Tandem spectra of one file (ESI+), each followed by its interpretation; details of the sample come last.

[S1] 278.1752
>15%:
278.1750 [C16H24NO3+ (precursor)], 232.1690 [C15H22NO+ (loss of CH2O2)], 159.1164 [C12H15+], 205.1221 [C13H17O2+ (loss of C3H7NO)], 260.1639 [C16H22NO2+ (loss of H2O)], 105.0699 [C8H9+], 200.1428 [C14H18N+ (loss of C2H6O3)]
<15%:
81.0701 [C6H9+], 149.0595 [C9H9O2+], 276.1952, 131.0854 [C10H11+], 93.0700 [C7H9+], 233.1721, 215.1660 [C15H21N+•], 119.0852 [C9H11+], 137.0596 [C8H9O2+], 107.0852 [C8H11+], 135.1167 [C10H15+]
Result: C16H24NO3+; most likely C16H23NO3 as [M+H]+. No structure assigned. Elutes at 7.6 min.

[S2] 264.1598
>15%:
264.1591 [C15H22NO3+ (precursor)], 107.0855 [C8H11+], 262.1797, 231.1373, 137.0832 [C8H11NO+•], 140.0703 [C7H10NO2+], 121.1011 [C9H13+], 136.1244, 139.0629 [C7H9NO2+•], 93.0699 [C7H9+]
<15%:
79.0544 [C6H7+], 91.0543 [C7H7+], 112.0393 [C5H6NO2+], 95.0856 [C7H11+], 119.0855 [C9H11+], 105.0698 [C8H9+], 81.0699 [C6H9+], 231.1597
Result: Ion formula C15H22NO3+; adduct and structure open. Elutes at 7.7 min.

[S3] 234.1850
>15%:
234.1846 [C15H24NO+ (precursor)], 161.1320 [C12H17+ (loss of C3H7NO)], 121.1011 [C9H13+], 119.0852 [C9H11+], 105.0699 [C8H9+], 93.0700 [C7H9+]
<15%:
107.0854 [C8H11+], 91.0545 [C7H7+], 145.1006 [C11H13+ (loss of C4H11NO)], 162.1353, 133.1012 [C10H13+], 110.0959 [C7H12N+], 126.0911 [C7H12NO+], 131.0852 [C10H11+], 108.0811 [C7H10N+], 232.1695, 187.1475 [C14H19+ (loss of CH5NO)], 159.1162 [C12H15+ (loss of C3H9NO)]
Result: C15H24NO+; most likely C15H23NO as [M+H]+. No structure assigned. Elutes at 7.8 min.

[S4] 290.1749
>15%:
290.1742 [C17H24NO3+ (precursor)], 244.1689 [C16H22NO+ (loss of CH2O2)], 288.1586, 242.1533 [C16H20NO+ (loss of CH4O2)]
<15%:
245.1721, 154.0493 [C7H8NO3+], 108.0444 [C6H6NO+], 150.0908 [C9H12NO+], 107.0853 [C8H11+], 187.1478 [C14H19+], 105.0695 [C8H9+], 93.0698 [C7H9+], 80.0493 [C5H6N+], 97.0281 [C5H5O2+], 145.1006 [C11H13+], 216.1743 [C15H22N+ (loss of C2H2O3)], 135.1165, 215.1417
Result: Ion formula C17H24NO3+; adduct and structure open. Elutes at 7.8 min.

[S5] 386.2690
>15%:
386.2685 [C24H36NO3+ (precursor)], 105.0697 [C8H9+], 134.0960 [C9H12N+], 242.1538 [C16H20NO+]
<15%:
270.1490 [C17H20NO2+], 106.0733, 135.0987
Result: Ion formula probably C24H36NO3+. Elutes at 7.8 min.
Ranked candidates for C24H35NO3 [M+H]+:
- 0.11 1-(3,5-dibutoxyphenyl)-2-(2-phenylethylamino)ethanol, CCCCOc1cc(OCCCC)cc(C(O)CNCCc2ccccc2)c1
- 0.89 something else

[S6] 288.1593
>15%:
288.1592 [C17H22NO3+ (precursor)], 242.1539 [C16H20NO+ (loss of CH2O2)]
<15%:
243.1579, 107.0853 [C8H11+], 214.1591 [C15H20N+ (loss of C2H2O3)], 244.1689 [C16H22NO+ (loss of CO2)], 93.0701 [C7H9+], 105.0698 [C8H9+], 120.0813 [C8H10N+], 148.0754 [C9H10NO+], 158.0975, 185.1328 [C14H17+], 121.1011 [C9H13+], 95.0860 [C7H11+], 157.1003 [C12H13+], 213.1264 [C15H17O+ (loss of C2H5NO2)], 108.0817 [C7H10N+], 150.0913 [C9H12NO+]
Result: Ion formula C17H22NO3+; adduct and structure open. Elutes at 7.9 min.

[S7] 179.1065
>15%:
179.1063 [C11H15O2+ (precursor)], 151.0747 [C9H11O2+ (loss of C2H4)]
<15%:
149.0229, 105.0691 [C8H9+ (loss of C3H6O2)]
Result: C11H15O2+; most likely C11H14O2 as [M+H]+. No structure assigned. Elutes at 7.9 min.
Ranked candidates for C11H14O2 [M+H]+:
- 0.30 Methyl isoeugenol, CC=Cc1ccc(OC)c(OC)c1
- 0.10 Methyl eugenol, C=CCc1ccc(OC)c(OC)c1
- 0.60 something else

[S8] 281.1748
>15%:
107.0855 [C8H11+], 249.1483 [C15H21O3+ (loss of CH4O)], 281.1740 [C16H25O4+ (precursor)], 95.0858 [C7H11+], 125.0959 [C8H13O+], 231.1380 [C15H19O2+ (loss of CH6O2)], 125.0596 [C7H9O2+], 105.0697 [C8H9+]
<15%:
79.0548 [C6H7+], 121.1009 [C9H13+], 263.1633 [C16H23O3+ (loss of H2O)], 145.1010 [C11H13+], 159.1168 [C12H15+], 185.1321 [C14H17+ (loss of C2H8O4)], 131.0850 [C10H11+], 191.1060 [C12H15O2+ (loss of C4H10O2)], 108.0889, 91.0547 [C7H7+]
Result: Ion formula C16H25O4+; adduct and structure open. Elutes at 8.0 min.

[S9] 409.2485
>15%:
409.2483 [C25H33N2O3+ (precursor)], 105.0699 [C8H9+]
<15%:
194.0806 [C10H12NO3+], 288.1603 [C17H22NO3+], 121.1011 [C9H13+], 106.0724
Result: Ion formula C25H33N2O3+; adduct and structure open. Elutes at 8.0 min.

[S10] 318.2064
>15%:
244.1691 [C16H22NO+ (loss of C3H6O2)], 318.2061 [C19H28NO3+ (precursor)], 288.1590 [C17H22NO3+ (loss of C2H6)], 300.1952 [C19H26NO2+ (loss of H2O)], 242.1543 [C16H20NO+ (loss of C3H8O2)], 187.1472 [C14H19+], 245.1731, 225.0772
<15%:
302.1749 [C18H24NO3+ (loss of CH4)], 249.1484 [C15H21O3+ (loss of C4H7N)], 272.2008 [C18H26NO+ (loss of CH2O2)], 137.0592 [C8H9O2+], 301.1989, 198.0901, 299.1614, 145.1016 [C11H13+], 216.1750 [C15H22N+], 182.0722
Result: Ion formula C19H28NO3+; adduct and structure open. Elutes at 8.0 min.

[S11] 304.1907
>15%:
258.1849 [C17H24NO+ (loss of CH2O2)], 304.1904 [C18H26NO3+ (precursor)], 274.1798 [C17H24NO2+ (loss of CH2O)], 242.1535 [C16H20NO+ (loss of C2H6O2)], 259.1883, 302.1754
<15%:
94.0652 [C6H8N+], 230.1899 [C16H24N+ (loss of C2H2O3)], 122.0599 [C7H8NO+], 185.1321 [C14H17+], 245.1531 [C16H21O2+ (loss of C2H5NO)], 180.1015 [C10H14NO2+], 187.1480 [C14H19+], 107.0857 [C8H11+], 256.1687 [C17H22NO+ (loss of CH4O2)], 152.1068 [C9H14NO+], 284.1645, 93.0698 [C7H9+]
Result: Ion formula C18H26NO3+; adduct and structure open. Elutes at 8.1 min.

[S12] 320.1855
>15%:
288.1593 [C17H22NO3+ (loss of CH4O)], 320.1856 [C18H26NO4+ (precursor)], 242.1539 [C16H20NO+ (loss of C2H6O3)], 245.1534 [C16H21O2+ (loss of C2H5NO2)], 185.1320 [C14H17+], 289.1629
<15%:
243.1570, 143.0850 [C11H11+], 213.1268 [C15H17O+], 217.1588 [C15H21O+], 157.1009 [C12H13+], 246.1569, 171.1154, 107.0853, 148.0755, 93.0698, 120.0807, 105.0701
Result: C18H26NO4+; most likely C18H25NO4 as [M+H]+. No structure assigned. Elutes at 8.1 min.

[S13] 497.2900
>15%:
231.1373 [C15H19O2+], 249.1479 [C15H21O3+], 139.0751 [C8H11O2+], 250.1514, 232.1409
<15%:
203.1425 [C14H19O+], 111.0804 [C7H11O+], 93.0700 [C7H9+], 137.0593 [C8H9O2+], 187.1474 [C14H19+], 185.1317, 213.1267, 145.1007, 175.1479, 161.1319, 107.0856, 109.0647, 175.0747
Result: Ion formula C30H41O6+; adduct and structure open. Elutes at 8.2 min.

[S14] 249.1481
>15%:
231.1376 [C15H19O2+ (loss of H2O)], 139.0752 [C8H11O2+], 93.0700 [C7H9+], 109.0649 [C7H9O+], 232.1414
<15%:
81.0701 [C6H9+], 203.1427 [C14H19O+ (loss of CH2O2)], 119.0854 [C9H11+], 91.0544 [C7H7+], 105.0698 [C8H9+], 111.0805 [C7H11O+], 137.0596 [C8H9O2+], 107.0856 [C8H11+], 145.1010 [C11H13+], 79.0546 [C6H7+], 187.1477 [C14H19+ (loss of CH2O3)], 95.0856 [C7H11+], 95.0492 [C6H7O+]
Result: Ion formula C15H21O3+; adduct and structure open. Elutes at 8.2 min.

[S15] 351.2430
>15%:
351.2428 [C23H31N2O+ (precursor)], 105.0699 [C8H9+]
<15%:
290.1751, 106.0732, 244.1688 [C16H22NO+], 122.0970 [C8H12N+], 136.0756 [C8H10NO+], 292.8991
Result: Ion formula C23H31N2O+; adduct and structure open. Class: Piperidines. Elutes at 8.2 min.

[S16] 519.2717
>15%:
271.1305 [C15H20NaO3+], 272.1339
<15%:
142.0862, 230.1539, 289.1407 [C15H22NaO4+], 472.3066, 273.1434, 290.1756, 231.1572, 96.0809, 290.1454, 392.6947, 395.2332, 519.2744 [C30H40NaO6+ (precursor)]
Result: Ion formula C30H40NaO6+; adduct and structure open. This ion alone may not settle the call. Elutes at 8.2 min.

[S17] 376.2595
>15%:
376.2595 [C21H34N3O3+ (precursor)], 292.2018 [C16H26N3O2+ (loss of C5H8O)], 209.1281 [C11H17N2O2+], 302.1862 [C17H24N3O2+ (loss of C4H10O)]
<15%:
275.1753 [C16H23N2O2+], 218.1286 [C12H16N3O+], 293.1871, 208.1441 [C11H18N3O+], 125.0709 [C6H9N2O+], 126.0549 [C6H8NO2+], 303.1894, 210.1311, 219.1128 [C12H15N2O2+], 191.1174 [C11H15N2O+], 276.1785, 274.1914 [C16H24N3O+], 294.1899, 210.1132 [C11H16NO3+]
Result: Ion formula C21H34N3O3+; adduct and structure open. Elutes at 8.2 min.

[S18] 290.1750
>15%:
290.1746 [C17H24NO3+ (precursor)], 244.1693 [C16H22NO+ (loss of CH2O2)]
<15%:
135.1167 [C10H15+], 245.1727, 154.0497 [C7H8NO3+], 107.0855 [C8H11+], 216.1741 [C15H22N+ (loss of C2H2O3)], 108.0444 [C6H6NO+], 80.0498 [C5H6N+], 150.0908 [C9H12NO+], 93.0702 [C7H9+], 187.1478 [C14H19+], 122.0961 [C8H12N+], 105.0698 [C8H9+], 119.0852 [C9H11+], 173.1324 [C13H17+], 97.0282 [C5H5O2+], 288.1603
Result: Ion formula C17H24NO3+; adduct and structure open. Elutes at 8.2 min.

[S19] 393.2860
>15%:
376.2590 [C21H34N3O3+ (loss of NH3)], 377.2624
<15%:
302.1859, 292.2016 [C16H26N3O2+], 293.1861 [C16H25N2O3+], 209.1282 [C11H17N2O2+], 275.1757, 378.2652, 303.1895, 218.1288, 294.1893
Result: Ion formula C21H37N4O3+; adduct and structure open. Class: Benzene and substituted derivatives. Elutes at 8.3 min.

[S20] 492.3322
>15%:
142.0860 [C7H12NO2+], 474.3216 [C28H44NO5+ (loss of H2O)], 96.0809 [C6H10N+]
<15%:
475.3252, 114.0913 [C6H12NO+], 143.0893, 160.0967 [C7H14NO3+], 492.3317 [C28H46NO6+ (precursor)], 476.3277, 70.0654, 184.0731, 165.1273, 88.0396, 97.0848, 118.0864, 112.0755
Result: Ion formula probably C28H46NO6+. Elutes at 8.4 min.

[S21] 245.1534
>15%:
245.1535 [C16H21O2+ (precursor)], 185.1321 [C14H17+ (loss of C2H4O2)], 117.0697 [C9H9+], 177.0906 [C11H13O2+ (loss of C5H8)], 213.1269 [C15H17O+ (loss of CH4O)], 145.0644 [C10H9O+], 143.0850 [C11H11+], 157.1004 [C12H13+ (loss of C4H8O2)], 91.0546 [C7H7+], 175.0751 [C11H11O2+ (loss of C5H10)], 115.0543 [C9H7+]
<15%:
105.0699 [C8H9+], 159.0806 [C11H11O+ (loss of C5H10O)], 142.0784 [C11H10+•], 129.0702 [C10H9+], 128.0617 [C10H8+•], 110.0598, 119.0850 [C9H11+]
Result: Ion formula C16H21O2+; adduct and structure open. Elutes at 8.4 min.

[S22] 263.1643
>15%:
231.1371 [C15H19O2+ (loss of CH4O)], 139.0748 [C8H11O2+], 232.1407
<15%:
93.0697 [C7H9+], 109.0650 [C7H9O+], 203.1424 [C14H19O+ (loss of C2H4O2)], 81.0702 [C6H9+], 111.0803 [C7H11O+], 91.0545 [C7H7+], 119.0855 [C9H11+], 263.1639 [C16H23O3+ (precursor)], 126.0555, 107.0859 [C8H11+], 79.0540 [C6H7+], 187.1470, 145.1007 [C11H13+], 143.0851 [C11H11+], 161.1314
Result: C16H23O3+; most likely C16H22O3 as [M+H]+. No structure assigned. Elutes at 8.4 min.

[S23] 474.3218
>15%:
142.0858 [C7H12NO2+], 474.3212 [C28H44NO5+ (precursor)], 96.0808 [C6H10N+], 114.0912 [C6H12NO+]
<15%:
160.0963 [C7H14NO3+], 143.0886, 70.0656 [C4H8N+], 128.0701, 165.1261
Result: Ion formula probably C28H44NO5+. Elutes at 8.4 min.

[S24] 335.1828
>15%:
335.1830 [C17H28NaO5+ (precursor)], 303.1566 [C16H24NaO4+ (loss of CH4O)]
<15%:
229.1198 [C13H18NaO2+], 304.1598, 93.0701 [C7H9+], 197.9675, 315.2327, 135.1169 [C10H15+], 288.1965, 278.8842, 321.1657, 107.0857 [C8H11+], 276.8864, 152.0708, 333.2437, 105.0696 [C8H9+], 199.9644, 95.0853 [C7H11+]
Result: C17H28NaO5+; most likely C17H28O5 as [M+Na]+. No structure assigned. Elutes at 8.4 min.

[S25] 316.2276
>15%:
316.2272 [C20H30NO2+ (precursor)], 272.2005 [C18H26NO+ (loss of C2H4O)], 187.1477 [C14H19+]
<15%:
286.1801 [C18H24NO2+ (loss of C2H6)], 242.1539 [C16H20NO+ (loss of C4H10O)], 301.2030 [C19H27NO2+•], 300.1965 [C19H26NO2+ (loss of CH4)], 145.1016 [C11H13+], 298.1816
Result: Ion formula probably C20H30NO2+. Elutes at 8.5 min.

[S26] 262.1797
>15%:
262.1798 [C16H24NO2+ (precursor)], 126.0548 [C6H8NO2+], 231.1378 [C15H19O2+ (loss of CH5N)]
<15%:
111.0307 [C5H5NO2+•], 107.0855 [C8H11+], 93.0695 [C7H9+]
Result: Ion formula C16H24NO2+; adduct and structure open. Elutes at 8.6 min.

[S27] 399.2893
>15%:
381.2787 [C26H37O2+ (loss of H2O)], 363.2682 [C26H35O+ (loss of 2 H2O)], 382.2820
<15%:
351.2684 [C25H35O+ (loss of CH4O2)], 399.2882 [C26H39O3+ (precursor)], 207.1171 [C16H15+], 364.2721, 195.1162 [C15H15+], 193.1011 [C15H13+], 353.2831 [C25H37O+ (loss of CH2O2)], 173.0958 [C12H13O+], 159.0803 [C11H11O+], 352.2718, 141.0700 [C11H9+], 181.1005 [C14H13+], 383.2856, 225.1274, 221.1317
Result: Ion formula C26H39O3+; adduct and structure open. Elutes at 8.6 min.

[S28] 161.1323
>15%:
161.1322 [C12H17+ (precursor)], 119.0853 [C9H11+ (loss of C3H6)], 105.0700 [C8H9+ (loss of C4H8)], 91.0545 [C7H7+ (loss of C5H10)]
<15%:
131.0851 [C10H11+ (loss of C2H6)], 159.1161, 133.1010 [C10H13+ (loss of C2H4)], 117.0700 [C9H9+ (loss of C3H8)], 115.0534, 120.0900, 129.0697
Result: Ion formula C12H17+; adduct and structure open. Elutes at 8.6 min.
Ranked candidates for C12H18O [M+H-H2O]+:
- 0.13 1-ethenyl-2-methyl-5-prop-1-en-2-ylcyclohex-2-en-1-ol, C=CC1(O)CC(C(=C)C)CC=C1C
- 0.07 CC1(C)C2CC=C(C3(O)CC3)C1C2
- 0.04 3-(6,6-dimethyl-2-bicyclo[3.1.1]hept-2-enyl)prop-2-en-1-ol, CC1(C)C2CC=C(C=CCO)C1C2
- 0.03 4,7-dimethyl-2,3,4,4a,5,6-hexahydronaphthalen-2-ol, CC1=CC2=CC(O)CC(C)C2CC1
- 0.73 something else

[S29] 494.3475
>15%:
142.0858 [C7H12NO2+], 476.3366 [C28H46NO5+ (loss of H2O)], 477.3401, 96.0806 [C6H10N+]
<15%:
114.0912 [C6H12NO+], 160.0963 [C7H14NO3+], 143.0891, 478.3435, 494.3479 [C28H48NO6+ (precursor)], 70.0655, 88.0394, 459.3115, 94.0651, 423.2879, 112.0755, 441.3002, 317.2477, 165.1269
Result: C28H48NO6+; most likely C28H47NO6 as [M+H]+. No structure assigned. Elutes at 8.6 min.

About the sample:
Sample origin: Verongula (sponge)
Study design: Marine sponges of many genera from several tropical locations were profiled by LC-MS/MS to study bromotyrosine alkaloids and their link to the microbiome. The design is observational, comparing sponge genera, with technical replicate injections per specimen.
Run details: extract: dichloromethane-methanol (1:1); method: C18 reversed phase, positive ESI, Bruker ImpactII Qq-TOF; material: frozen sponge tissue
Title: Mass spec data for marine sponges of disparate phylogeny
